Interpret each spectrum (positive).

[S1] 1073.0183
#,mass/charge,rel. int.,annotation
1,577.517,2.3,
2,605.548,2.0,C39H73O4+
3,661.610,12.4,C43H81O4+
4,687.620,3.1,C44H81NO4+•
5,689.642,14.8,C45H85O4+
6,715.658,1.5,C47H87O4+
7,717.672,1.1,C47H89O4+
8,745.701,2.2,
9,771.717,2.0,
10,773.734,7.7,C51H97O4+
11,799.752,11.4,C53H99O4+
12,1055.994,1.3,C69H131O6+ (loss of NH3)
13,1073.015,100.0,precursor
Interpretation: The ion is C69H134NO6+. Class: Glycerolipids. (p = 0.92). Observed at 756 s.

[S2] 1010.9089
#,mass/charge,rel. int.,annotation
1,203.180,0.5,C15H23+
2,269.226,0.6,C20H29+
3,287.238,0.8,C20H31O+
4,369.351,0.9,C27H45+
5,370.354,1.1,
6,597.485,1.7,C39H65O4+
7,599.500,6.4,
8,625.512,1.1,C40H67NO4+•
9,627.535,2.2,C41H71O4+
10,661.606,0.7,
11,663.625,0.6,C43H83O4+
12,664.629,1.0,
13,665.634,1.1,
14,687.631,1.1,C45H83O4+
15,689.644,10.9,C45H85O4+
16,709.608,2.1,
17,711.627,2.2,C47H83O4+
18,713.643,10.6,C47H85O4+
19,715.659,3.4,C47H87O4+
20,737.641,1.7,C49H85O4+
21,975.856,0.7,
22,993.882,8.2,C65H117O6+ (loss of NH3)
23,1010.907,100.0,precursor
Interpretation: [M+NH4]+ of TG 62:5, C65H116O6 (rule-based lipid annotation). Sum composition; the individual chains are not resolved. Observed at 675 s.

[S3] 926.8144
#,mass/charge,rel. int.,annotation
1,203.179,1.3,C15H23+
2,269.226,1.5,C20H29+
3,287.237,2.3,C20H31O+
4,313.271,0.9,
5,315.268,1.2,C22H35O+
6,339.288,1.8,C21H39O3+
7,341.305,1.3,C21H41O3+
8,577.516,12.3,C37H69O4+
9,579.530,2.2,
10,599.498,1.1,
11,603.530,5.2,
12,605.548,21.3,C39H73O4+
13,625.517,7.8,C41H69O4+
14,627.532,13.5,C41H71O4+
15,629.547,1.4,
16,653.547,11.6,
17,891.777,1.3,C59H103O5+ (loss of H2O + NH3)
18,909.786,15.8,
19,923.827,1.3,
20,926.811,100.0,precursor
Interpretation: The ion is C59H108NO6+. Class: Glycerolipids. (p = 1.00). Observed at 637 s.

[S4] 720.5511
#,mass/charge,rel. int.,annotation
1,313.146,6.6,
2,369.347,28.2,
3,547.911,5.3,
4,579.534,96.5,C37H71O4+ (loss of C2H8NO4P)
5,661.594,5.8,
6,703.528,15.9,C39H76O8P+ (loss of NH3)
7,720.559,100.0,precursor
Interpretation: Lipid: PE 34:0 (C39H78NO8P, [M+H]+). Observed at 676 s.

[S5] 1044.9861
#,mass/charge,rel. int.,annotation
1,549.487,1.3,
2,577.517,6.5,C37H69O4+
3,603.533,1.4,C39H71O4+
4,605.545,1.2,
5,631.561,2.8,
6,633.580,2.5,C41H77O4+
7,659.596,2.5,C43H79O4+
8,661.610,5.9,C43H81O4+
9,687.625,2.0,C45H83O4+
10,689.642,2.2,C45H85O4+
11,715.659,1.1,C47H87O4+
12,717.673,3.9,C47H89O4+
13,743.693,1.6,C49H91O4+
14,745.703,15.5,C49H93O4+
15,747.722,1.9,C49H95O4+
16,771.720,10.3,C51H95O4+
17,773.732,1.6,C50H95NO4+•
18,799.748,0.6,
19,1027.954,1.2,
20,1041.628,0.9,
21,1044.986,100.0,precursor
Interpretation: Tentative composition C67H130NO6+. Observed at 736 s.

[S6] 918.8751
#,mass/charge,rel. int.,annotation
1,575.498,8.1,
2,591.574,4.1,C39H75O3+
3,603.536,13.1,
4,613.892,8.0,
5,614.904,6.8,
6,617.582,23.1,
7,619.600,39.7,C41H79O3+
8,621.617,77.1,C41H81O3+
9,645.617,34.9,C43H81O3+
10,673.646,3.2,C45H85O3+
11,901.843,8.1,
12,901.874,6.9,
13,918.886,100.0,precursor
Interpretation: Tentative composition C59H116NO5+. Observed at 693 s.

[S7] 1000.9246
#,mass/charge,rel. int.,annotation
1,589.520,2.9,C38H69O4+
2,601.518,10.4,C39H69O4+
3,603.529,1.7,
4,617.551,1.3,C40H73O4+
5,629.548,3.0,C41H73O4+
6,673.608,3.3,
7,687.625,0.7,C45H83O4+
8,699.633,0.7,C46H83O4+
9,701.640,14.0,
10,703.660,16.4,C46H87O4+
11,713.642,2.7,C47H85O4+
12,727.658,0.7,C48H87O4+
13,983.894,3.4,
14,1000.923,100.0,precursor
Interpretation: The ion is C64H122NO6+. Class: Glycerolipids. (p = 0.96). Observed at 690 s.

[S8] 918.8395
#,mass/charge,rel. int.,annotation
1,547.474,1.4,C35H63O4+
2,561.487,1.5,C36H65O4+
3,575.501,10.4,C37H67O4+
4,577.518,1.1,C37H69O4+
5,589.513,1.9,
6,591.530,1.4,
7,603.532,5.7,C39H71O4+
8,605.550,2.2,C39H73O4+
9,613.898,0.8,
10,617.550,6.0,C40H73O4+
11,619.565,8.7,C40H75O4+
12,621.579,17.3,C40H77O4+
13,631.567,1.8,C41H75O4+
14,633.578,0.7,
15,645.581,10.1,C42H77O4+
16,647.596,1.0,C42H79O4+
17,659.595,1.4,C43H79O4+
18,661.610,2.8,C43H81O4+
19,673.611,1.1,C44H81O4+
20,918.846,100.0,precursor
Interpretation: Tentative composition C58H112NO6+. Observed at 662 s.

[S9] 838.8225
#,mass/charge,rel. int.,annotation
1,537.522,20.1,C35H69O3+
2,551.507,8.9,
3,565.555,100.0,C37H73O3+
4,579.536,5.5,
5,593.580,4.7,
6,773.534,6.5,
7,821.794,10.5,C53H105O5+ (loss of NH3)
8,838.820,45.0,precursor
Interpretation: Tentative composition C53H108NO5+. Observed at 674 s.

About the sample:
Sample: run type: pooled QC; method: reversed phase LC-QTOF
Dataset: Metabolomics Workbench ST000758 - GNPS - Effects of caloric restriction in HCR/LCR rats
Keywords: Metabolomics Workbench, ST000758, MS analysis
